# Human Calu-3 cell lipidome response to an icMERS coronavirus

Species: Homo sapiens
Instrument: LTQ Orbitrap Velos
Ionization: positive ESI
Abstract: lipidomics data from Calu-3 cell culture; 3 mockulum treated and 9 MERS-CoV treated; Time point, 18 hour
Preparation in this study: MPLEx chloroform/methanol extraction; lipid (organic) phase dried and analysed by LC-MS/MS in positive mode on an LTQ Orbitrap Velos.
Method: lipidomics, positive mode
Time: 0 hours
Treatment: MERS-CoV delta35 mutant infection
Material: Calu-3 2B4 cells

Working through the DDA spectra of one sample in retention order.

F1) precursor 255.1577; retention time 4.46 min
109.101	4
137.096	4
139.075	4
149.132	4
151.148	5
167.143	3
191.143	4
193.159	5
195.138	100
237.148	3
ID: Composition C14H23O4+; not identified further.
Annotated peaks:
109.101 C8H13+ loss of C6H10O4
139.075 C8H11O2+ loss of C6H12O2
151.148 C11H19+ loss of C3H4O4
191.143 C13H19O+ loss of CH2O2 + H2O
193.159 C13H21O+ loss of CH2O3
195.138 C12H19O2+ loss of C2H4O2

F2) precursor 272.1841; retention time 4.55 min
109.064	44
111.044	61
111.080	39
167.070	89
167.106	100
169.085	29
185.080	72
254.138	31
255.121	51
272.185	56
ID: Composition C14H26NO4+; not identified further.
Annotated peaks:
109.064 C7H9O+ loss of C7H17NO3
111.044 C6H7O2+ loss of C8H19NO2
111.080 C7H11O+ loss of C7H15NO3
167.106 C10H15O2+ loss of C4H11NO2
169.085 C9H13O3+ loss of C5H13NO
185.080 C9H13O4+ loss of C5H13N
272.185 C14H26NO4+ precursor

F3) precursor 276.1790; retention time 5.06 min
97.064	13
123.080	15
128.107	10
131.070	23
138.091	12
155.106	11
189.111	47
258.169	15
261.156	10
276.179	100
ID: Formula only (level 4): C13H25NO5, [M+H]+.
Annotated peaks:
97.064 C6H9O+ loss of C7H17NO4
123.080 C8H11O+ loss of C5H15NO4
128.107 C7H14NO+ loss of C6H12O4
131.070 C6H11O3+ loss of C7H15NO2
138.091 C8H12NO+ loss of C5H14O4
155.106 C9H15O2+ loss of C4H11NO3
189.111 C9H17O4+ loss of C4H9NO
258.169 C13H24NO4+ loss of H2O
276.179 C13H26NO5+ precursor

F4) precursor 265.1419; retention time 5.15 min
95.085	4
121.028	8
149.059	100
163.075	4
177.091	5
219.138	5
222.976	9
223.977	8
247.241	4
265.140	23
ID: Ion C15H21O4+, likely [M+H]+ of C15H20O4; structure open.
Annotated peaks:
121.028 C7H5O2+ loss of C8H16O2
149.059 C9H9O2+ loss of C6H12O2
177.091 C11H13O2+ loss of C4H8O2
219.138 C14H19O2+ loss of CH2O2
265.140 C15H21O4+ precursor

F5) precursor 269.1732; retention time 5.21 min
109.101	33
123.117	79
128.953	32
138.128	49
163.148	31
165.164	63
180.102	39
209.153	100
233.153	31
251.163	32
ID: Composition C15H25O4+; not identified further.
Annotated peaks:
109.101 C8H13+ loss of C7H12O4
123.117 C9H15+ loss of C6H10O4
163.148 C12H19+ loss of C3H6O4
165.164 C12H21+ loss of C3H4O4
209.153 C13H21O2+ loss of C2H4O2
233.153 C15H21O2+ loss of 2 H2O
251.163 C15H23O3+ loss of H2O

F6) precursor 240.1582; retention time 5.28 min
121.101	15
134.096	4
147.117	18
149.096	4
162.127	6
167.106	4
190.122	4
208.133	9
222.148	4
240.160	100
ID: Ion C13H22NO3+, likely [M+H]+ of C13H21NO3; structure open.
Annotated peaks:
121.101 C9H13+ loss of C4H9NO3
134.096 C9H12N+ loss of C4H10O3
147.117 C11H15+ loss of C2H7NO3
149.096 C10H13O+ loss of C3H9NO2
162.127 C11H16N+ loss of C2H6O3
167.106 C10H15O2+ loss of C3H7NO
190.122 C12H16NO+ loss of CH6O2
208.133 C12H18NO2+ loss of CH4O
222.148 C13H20NO2+ loss of H2O
240.160 C13H22NO3+ precursor

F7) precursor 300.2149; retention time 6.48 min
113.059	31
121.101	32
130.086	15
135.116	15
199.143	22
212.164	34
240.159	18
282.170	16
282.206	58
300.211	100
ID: Composition C16H30NO4+; not identified further.
Annotated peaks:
113.059 C6H9O2+ loss of C10H21NO2
121.101 C9H13+ loss of C7H17NO4
130.086 C6H12NO2+ loss of C10H18O2
135.116 C10H15+ loss of C6H15NO4
212.164 C12H22NO2+ loss of C4H8O2
240.159 C13H22NO3+ loss of C3H8O
282.206 C16H28NO3+ loss of H2O

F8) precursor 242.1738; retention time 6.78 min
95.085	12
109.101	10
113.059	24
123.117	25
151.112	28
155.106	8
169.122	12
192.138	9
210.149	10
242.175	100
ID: Ion C13H24NO3+, likely [M+H]+ of C13H23NO3; structure open.
Annotated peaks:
95.085 C7H11+ loss of C6H13NO3
109.101 C8H13+ loss of C5H11NO3
113.059 C6H9O2+ loss of C7H15NO
123.117 C9H15+ loss of C4H9NO3
151.112 C10H15O+ loss of C3H9NO2
155.106 C9H15O2+ loss of C4H9NO
169.122 C10H17O2+ loss of C3H7NO
192.138 C12H18NO+ loss of CH6O2
210.149 C12H20NO2+ loss of CH4O
242.175 C13H24NO3+ precursor

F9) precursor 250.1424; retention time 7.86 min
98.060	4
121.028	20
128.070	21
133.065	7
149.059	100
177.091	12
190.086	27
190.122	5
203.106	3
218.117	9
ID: Composition C14H20NO3+; not identified further.
Annotated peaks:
98.060 C5H8NO+ loss of C9H12O2
121.028 C7H5O2+ loss of C7H15NO
128.070 C6H10NO2+ loss of C8H10O
133.065 C9H9O+ loss of C5H11NO2
149.059 C9H9O2+ loss of C5H11NO
177.091 C11H13O2+ loss of C3H7NO
190.086 C11H12NO2+ loss of C3H8O
190.122 C12H16NO+ loss of C2H4O2
218.117 C13H16NO2+ loss of CH4O

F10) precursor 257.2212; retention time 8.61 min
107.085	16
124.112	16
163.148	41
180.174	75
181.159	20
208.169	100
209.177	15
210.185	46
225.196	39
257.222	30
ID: Formula only (level 4): ion C14H29N2O2+; adduct uncertain.
Annotated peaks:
107.085 C8H11+ loss of C6H18N2O2
124.112 C8H14N+ loss of C6H15NO2
163.148 C12H19+ loss of C2H10N2O2
180.174 C12H22N+ loss of C2H7NO2
181.159 C12H21O+ loss of C2H8N2O
208.169 C13H22NO+ loss of CH7NO
210.185 C13H24NO+ loss of CH5NO
225.196 C13H25N2O+ loss of CH4O
257.222 C14H29N2O2+ precursor

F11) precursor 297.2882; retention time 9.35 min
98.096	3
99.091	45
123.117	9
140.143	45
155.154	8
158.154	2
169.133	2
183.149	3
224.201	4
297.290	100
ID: Ion C18H37N2O+, likely [M+H]+ of C18H36N2O; structure open.
Annotated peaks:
98.096 C6H12N+ loss of C12H25NO
99.091 C5H11N2+ loss of C13H26O
123.117 C9H15+ loss of C9H22N2O
140.143 C9H18N+ loss of C9H19NO
155.154 C9H19N2+ loss of C9H18O
158.154 C9H20NO+ loss of C9H17N
169.133 C9H17N2O+ loss of C9H20
183.149 C10H19N2O+ loss of C8H18
224.201 C14H26NO+ loss of C4H11N
297.290 C18H37N2O+ precursor
Possible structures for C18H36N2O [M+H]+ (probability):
N-(2,2,6,6-tetramethylpiperidin-4-yl)nonanamide, CCCCCCCCC(=O)NC1CC(C)(C)NC(C)(C)C1 (16%)
CC1(C)CC(OC2CC(C)(C)NC(C)(C)C2)CC(C)(C)N1 (14%)
CC1(C)CCCC(C)(C)N1N1C(C)(C)CC(O)CC1(C)C (10%)
not listed (60%)

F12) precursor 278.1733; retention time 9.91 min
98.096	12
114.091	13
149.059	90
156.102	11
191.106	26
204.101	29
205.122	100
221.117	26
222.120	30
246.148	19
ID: Ion C16H24NO3+, likely [M+H]+ of C16H23NO3; structure open.
Annotated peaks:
98.096 C6H12N+ loss of C10H12O3
114.091 C6H12NO+ loss of C10H12O2
149.059 C9H9O2+ loss of C7H15NO
156.102 C8H14NO2+ loss of C8H10O
191.106 C12H15O2+ loss of C4H9NO
204.101 C12H14NO2+ loss of C4H10O
205.122 C13H17O2+ loss of C3H7NO
221.117 C13H17O3+ loss of C3H7N
246.148 C15H20NO2+ loss of CH4O

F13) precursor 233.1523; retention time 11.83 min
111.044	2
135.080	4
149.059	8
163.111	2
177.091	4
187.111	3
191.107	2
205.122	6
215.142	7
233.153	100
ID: Ion C15H21O2+, likely [M+H]+ of C15H20O2; structure open.
Annotated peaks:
111.044 C6H7O2+ loss of C9H14
135.080 C9H11O+ loss of C6H10O
149.059 C9H9O2+ loss of C6H12
163.111 C11H15O+ loss of C4H6O
177.091 C11H13O2+ loss of C4H8
187.111 C13H15O+ loss of C2H6O
191.107 C12H15O2+ loss of C3H6
205.122 C13H17O2+ loss of C2H4
215.142 C15H19O+ loss of H2O
233.153 C15H21O2+ precursor

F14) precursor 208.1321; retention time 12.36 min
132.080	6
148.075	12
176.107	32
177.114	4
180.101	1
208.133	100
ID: Composition C12H18NO2+; not identified further.
Annotated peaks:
132.080 C9H10N+ loss of C3H8O2
148.075 C9H10NO+ loss of C3H8O
176.107 C11H14NO+ loss of CH4O
208.133 C12H18NO2+ precursor

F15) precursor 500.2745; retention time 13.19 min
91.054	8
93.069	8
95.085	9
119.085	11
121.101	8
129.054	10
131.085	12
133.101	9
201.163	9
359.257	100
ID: Fragments are those of a lysophosphatidylethanolamine. Mass fits LPE 20:5, C25H42NO7P, as [M+H]+. The chain is known only by its carbons and double bonds.
Annotated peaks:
91.054 C7H7+
93.069 C7H9+
95.085 C7H11+
119.085 C9H11+
121.101 C9H13+
129.054 C6H9O3+
131.085 C10H11+
133.101 C10H13+
201.163 C15H21+
359.257 C23H35O3+ loss of C2H8NO4P

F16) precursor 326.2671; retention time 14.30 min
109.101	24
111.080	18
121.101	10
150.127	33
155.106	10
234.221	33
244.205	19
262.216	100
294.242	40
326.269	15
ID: Ion C19H36NO3+, likely [M+H]+ of C19H35NO3; structure open.
Annotated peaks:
109.101 C8H13+
111.080 C7H11O+
121.101 C9H13+
150.127 C10H16N+ loss of C9H20O3
155.106 C9H15O2+ loss of C10H21NO
234.221 C16H28N+ loss of C3H8O3
244.205 C17H26N+ loss of C2H10O3
262.216 C17H28NO+ loss of C2H8O2
294.242 C18H32NO2+ loss of CH4O
326.269 C19H36NO3+ precursor

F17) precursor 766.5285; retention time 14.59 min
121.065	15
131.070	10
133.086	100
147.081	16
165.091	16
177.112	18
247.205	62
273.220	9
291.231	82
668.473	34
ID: Composition C39H76NO13+; not identified further. Class: Phenol ethers.
Annotated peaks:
121.065 C8H9O+
131.070 C6H11O3+
133.086 C6H13O3+
147.081 C10H11O+
165.091 C10H13O2+
177.112 C8H17O4+
247.205 C17H27O+
273.220 C19H29O+
291.231 C19H31O2+
668.473 C37H66NO9+ loss of C2H10O4

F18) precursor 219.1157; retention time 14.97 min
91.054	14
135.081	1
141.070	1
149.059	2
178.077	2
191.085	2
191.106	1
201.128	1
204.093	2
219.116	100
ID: Ion formula probably C17H15+.
Annotated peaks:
91.054 C7H7+ loss of C10H8
141.070 C11H9+ loss of C6H6
178.077 C14H10+•
191.085 C15H11+ loss of C2H4
204.093 C16H12+•
219.116 C17H15+ precursor

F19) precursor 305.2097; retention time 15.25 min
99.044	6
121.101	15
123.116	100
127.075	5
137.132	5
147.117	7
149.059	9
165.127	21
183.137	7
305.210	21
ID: Composition C19H29O3+; not identified further.
Annotated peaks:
99.044 C5H7O2+
121.101 C9H13+ loss of C10H16O3
123.116 C9H15+ loss of C10H14O3
127.075 C7H11O2+ loss of C12H18O
137.132 C10H17+ loss of C9H12O3
147.117 C11H15+ loss of C8H14O3
149.059 C9H9O2+ loss of C10H20O
165.127 C11H17O+ loss of C8H12O2
183.137 C11H19O2+ loss of C8H10O
305.210 C19H29O3+ precursor

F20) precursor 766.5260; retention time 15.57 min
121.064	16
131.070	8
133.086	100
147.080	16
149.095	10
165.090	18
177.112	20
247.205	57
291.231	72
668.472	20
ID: Composition C39H76NO13+; not identified further. Class: Phenol ethers.
Annotated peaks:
121.064 C8H9O+
131.070 C6H11O3+
133.086 C6H13O3+
147.080 C10H11O+
149.095 C10H13O+
165.090 C10H13O2+
177.112 C8H17O4+
247.205 C17H27O+
291.231 C19H31O2+
668.472 C37H66NO9+ loss of C2H10O4

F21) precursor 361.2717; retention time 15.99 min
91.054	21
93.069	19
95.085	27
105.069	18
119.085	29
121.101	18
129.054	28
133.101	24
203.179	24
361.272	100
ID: Composition C23H37O3+; not identified further.
Annotated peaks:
91.054 C7H7+
93.069 C7H9+
95.085 C7H11+
105.069 C8H9+
119.085 C9H11+
121.101 C9H13+
129.054 C6H9O3+
133.101 C10H13+
203.179 C15H23+ loss of C8H14O3
361.272 C23H37O3+ precursor

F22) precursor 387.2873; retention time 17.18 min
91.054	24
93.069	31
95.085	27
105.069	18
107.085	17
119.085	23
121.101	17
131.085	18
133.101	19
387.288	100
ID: Composition C25H39O3+; not identified further.
Annotated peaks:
91.054 C7H7+
93.069 C7H9+
95.085 C7H11+
105.069 C8H9+
107.085 C8H11+
119.085 C9H11+
121.101 C9H13+
131.085 C10H11+
133.101 C10H13+
387.288 C25H39O3+ precursor

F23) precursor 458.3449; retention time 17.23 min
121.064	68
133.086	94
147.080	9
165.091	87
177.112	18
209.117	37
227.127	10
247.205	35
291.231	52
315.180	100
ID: Ion C25H48NO6+, likely [M+NH4]+ of C25H44O6; structure open.
Annotated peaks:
121.064 C8H9O+
147.080 C10H11O+
165.091 C10H13O2+
209.117 C12H17O3+
227.127 C12H19O4+
247.205 C17H27O+
315.180 C16H27O6+ loss of C9H21N
Possible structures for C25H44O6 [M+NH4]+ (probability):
CCCCCCC(C)(C)c1ccc(OCCOCCOCCOCCOCCO)cc1 (43%)
CCCCCCCCCc1ccc(OCCOCCOCCOCCOCCO)cc1 (11%)
CCCCCC(C)(CC)c1ccc(OCCOCCOCCOCCOCCO)cc1 (4%)
CCC(C)CCC(CC)c1ccc(OCCOCCOCCOCCOCCO)cc1 (4%)
not listed (38%)

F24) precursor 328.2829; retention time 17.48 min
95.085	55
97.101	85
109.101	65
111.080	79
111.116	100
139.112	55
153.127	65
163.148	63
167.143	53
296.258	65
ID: Ion C19H38NO3+, likely [M+H]+ of C19H37NO3; structure open.
Annotated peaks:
95.085 C7H11+
97.101 C7H13+
109.101 C8H13+
111.080 C7H11O+
111.116 C8H15+
139.112 C9H15O+ loss of C10H23NO2
153.127 C10H17O+ loss of C9H21NO2
163.148 C12H19+ loss of C7H19NO3
167.143 C11H19O+ loss of C8H19NO2
296.258 C18H34NO2+ loss of CH4O

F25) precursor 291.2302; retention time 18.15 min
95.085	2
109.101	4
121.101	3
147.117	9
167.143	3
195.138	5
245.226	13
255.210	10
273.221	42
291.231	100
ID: Ion C19H31O2+, likely [M+H]+ of C19H30O2; structure open.
Annotated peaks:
95.085 C7H11+ loss of C12H20O2
109.101 C8H13+ loss of C11H18O2
121.101 C9H13+ loss of C10H18O2
147.117 C11H15+ loss of C8H16O2
167.143 C11H19O+ loss of C8H12O
195.138 C12H19O2+ loss of C7H12
245.226 C18H29+ loss of CH2O2
255.210 C19H27+ loss of 2 H2O
273.221 C19H29O+ loss of H2O
291.231 C19H31O2+ precursor

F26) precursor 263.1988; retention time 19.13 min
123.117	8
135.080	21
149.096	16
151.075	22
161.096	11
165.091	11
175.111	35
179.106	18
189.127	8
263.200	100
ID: Composition C17H27O2+; not identified further.
Annotated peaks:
123.117 C9H15+ loss of C8H12O2
135.080 C9H11O+ loss of C8H16O
149.096 C10H13O+ loss of C7H14O
151.075 C9H11O2+ loss of C8H16
161.096 C11H13O+ loss of C6H14O
165.091 C10H13O2+ loss of C7H14
175.111 C12H15O+ loss of C5H12O
179.106 C11H15O2+ loss of C6H12
189.127 C13H17O+ loss of C4H10O
263.200 C17H27O2+ precursor

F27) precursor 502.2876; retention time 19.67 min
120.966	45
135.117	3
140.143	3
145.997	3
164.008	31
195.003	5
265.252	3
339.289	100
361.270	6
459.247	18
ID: Ion C23H46NNaO7P+, likely [M+Na]+ of C23H46NO7P; structure open. Class: Glycerophospholipids.
Annotated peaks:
164.008 C2H8NNaO4P+
195.003 C3H9NaO6P+
339.289 C21H39O3+ loss of C2H7NNaO4P
361.270 C21H38NaO3+ loss of C2H8NO4P
459.247 C21H41NaO7P+ loss of C2H5N

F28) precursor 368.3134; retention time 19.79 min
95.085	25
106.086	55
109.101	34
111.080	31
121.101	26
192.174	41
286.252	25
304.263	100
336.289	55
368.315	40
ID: Ion C22H42NO3+, likely [M+H]+ of C22H41NO3; structure open.
Annotated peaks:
95.085 C7H11+
106.086 C4H12NO2+
109.101 C8H13+
111.080 C7H11O+
121.101 C9H13+
192.174 C13H22N+ loss of C9H20O3
286.252 C20H32N+ loss of C2H10O3
304.263 C20H34NO+ loss of C2H8O2
336.289 C21H38NO2+ loss of CH4O
368.315 C22H42NO3+ precursor

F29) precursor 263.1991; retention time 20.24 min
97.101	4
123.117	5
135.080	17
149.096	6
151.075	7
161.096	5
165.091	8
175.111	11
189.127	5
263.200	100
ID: Composition C17H27O2+; not identified further.
Annotated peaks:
97.101 C7H13+ loss of C10H14O2
123.117 C9H15+ loss of C8H12O2
135.080 C9H11O+ loss of C8H16O
149.096 C10H13O+ loss of C7H14O
151.075 C9H11O2+ loss of C8H16
161.096 C11H13O+ loss of C6H14O
165.091 C10H13O2+ loss of C7H14
175.111 C12H15O+ loss of C5H12O
189.127 C13H17O+ loss of C4H10O
263.200 C17H27O2+ precursor

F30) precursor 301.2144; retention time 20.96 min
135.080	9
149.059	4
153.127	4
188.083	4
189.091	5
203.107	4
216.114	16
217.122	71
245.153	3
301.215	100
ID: Composition C20H29O2+; not identified further.
Annotated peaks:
135.080 C9H11O+ loss of C11H18O
149.059 C9H9O2+ loss of C11H20
153.127 C10H17O+ loss of C10H12O
189.091 C12H13O2+ loss of C8H16
203.107 C13H15O2+ loss of C7H14
216.114 C14H16O2+•
217.122 C14H17O2+ loss of C6H12
245.153 C16H21O2+ loss of C4H8
301.215 C20H29O2+ precursor

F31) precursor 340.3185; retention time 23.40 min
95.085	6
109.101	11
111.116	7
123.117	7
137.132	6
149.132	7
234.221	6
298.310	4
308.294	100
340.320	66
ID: Ion C21H42NO2+, likely [M+H]+ of C21H41NO2; structure open.
Annotated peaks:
95.085 C7H11+
109.101 C8H13+
111.116 C8H15+
123.117 C9H15+
137.132 C10H17+
149.132 C11H17+ loss of C10H25NO2
298.310 C19H40NO+ loss of C2H2O
308.294 C20H38NO+ loss of CH4O
340.320 C21H42NO2+ precursor

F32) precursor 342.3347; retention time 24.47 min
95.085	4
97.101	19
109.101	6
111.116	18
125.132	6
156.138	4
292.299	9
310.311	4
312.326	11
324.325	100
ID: Ion C21H44NO2+, likely [M+H]+ of C21H43NO2; structure open.
Annotated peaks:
95.085 C7H11+
97.101 C7H13+
109.101 C8H13+
111.116 C8H15+
125.132 C9H17+
156.138 C9H18NO+ loss of C12H26O
292.299 C20H38N+ loss of CH6O2
312.326 C20H42NO+ loss of CH2O
324.325 C21H42NO+ loss of H2O

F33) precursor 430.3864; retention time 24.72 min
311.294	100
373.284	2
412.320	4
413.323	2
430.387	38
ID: Composition C25H52NO4+; not identified further.
Annotated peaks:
311.294 C20H39O2+ loss of C5H13NO2
430.387 C25H52NO4+ precursor
Possible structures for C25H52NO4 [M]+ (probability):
bis(2-hydroxyethyl)-methyl-(2-octadecanoyloxyethyl)azanium, CCCCCCCCCCCCCCCCCC(=O)OCC[N+](C)(CCO)CCO (19%)
not listed (81%)

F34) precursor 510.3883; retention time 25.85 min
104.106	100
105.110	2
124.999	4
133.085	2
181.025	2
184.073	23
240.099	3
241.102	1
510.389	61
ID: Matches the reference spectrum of LPC O-18:0: C26H56NO6P, ion [M+H]+. Class: ether lysophosphatidylcholine.
Annotated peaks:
104.106 C5H14NO+
124.999 C2H6O4P+
181.025 C5H10O5P+
184.073 C5H15NO4P+
240.099 C8H19NO5P+
510.389 C26H57NO6P+ precursor

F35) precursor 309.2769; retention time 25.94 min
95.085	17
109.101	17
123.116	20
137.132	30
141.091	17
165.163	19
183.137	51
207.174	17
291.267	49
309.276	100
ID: Composition C20H37O2+; not identified further.
Annotated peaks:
95.085 C7H11+
109.101 C8H13+
123.116 C9H15+ loss of C11H22O2
137.132 C10H17+ loss of C10H20O2
141.091 C8H13O2+ loss of C12H24
165.163 C12H21+ loss of C8H16O2
183.137 C11H19O2+ loss of C9H18
207.174 C14H23O+ loss of C6H14O
291.267 C20H35O+ loss of H2O
309.276 C20H37O2+ precursor

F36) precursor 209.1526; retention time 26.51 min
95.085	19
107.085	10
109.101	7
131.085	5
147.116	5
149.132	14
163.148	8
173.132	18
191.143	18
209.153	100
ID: Composition C13H21O2+; not identified further.
Annotated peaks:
95.085 C7H11+ loss of C6H10O2
107.085 C8H11+ loss of C5H10O2
109.101 C8H13+ loss of C5H8O2
131.085 C10H11+ loss of C3H10O2
147.116 C11H15+ loss of C2H6O2
149.132 C11H17+ loss of C2H4O2
163.148 C12H19+ loss of CH2O2
173.132 C13H17+ loss of 2 H2O
191.143 C13H19O+ loss of H2O
209.153 C13H21O2+ precursor

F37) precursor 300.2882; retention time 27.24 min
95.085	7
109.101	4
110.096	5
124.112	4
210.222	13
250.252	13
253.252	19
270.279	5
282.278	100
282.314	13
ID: Ion C18H38NO2+, likely [M+H]+ of C18H37NO2; structure open.
Annotated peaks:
95.085 C7H11+
110.096 C7H12N+ loss of C11H26O2
124.112 C8H14N+ loss of C10H24O2
210.222 C14H28N+ loss of C4H10O2
250.252 C17H32N+ loss of CH6O2
253.252 C17H33O+ loss of CH5NO
270.279 C17H36NO+ loss of CH2O
282.278 C18H36NO+ loss of H2O

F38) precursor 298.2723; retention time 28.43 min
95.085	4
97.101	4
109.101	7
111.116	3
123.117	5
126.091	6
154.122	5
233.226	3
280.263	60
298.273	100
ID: Level 3: related to the [M+H]+ ion of N-(10-hydroxy-10-methylundecyl)acetamide, CC(=O)NCCCCCCCCCC(C)(C)O, with +C4H6 (+54.0470 Da). Formula C18H35NO2, [M+H]+. Treat the relationship as a lead only.
Annotated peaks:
95.085 C7H11+
97.101 C7H13+
109.101 C8H13+ loss of C10H23NO2
111.116 C8H15+ loss of C10H21NO2
123.117 C9H15+ loss of C9H21NO2
126.091 C7H12NO+ loss of C11H24O
280.263 C18H34NO+ loss of H2O
298.273 C18H36NO2+ precursor
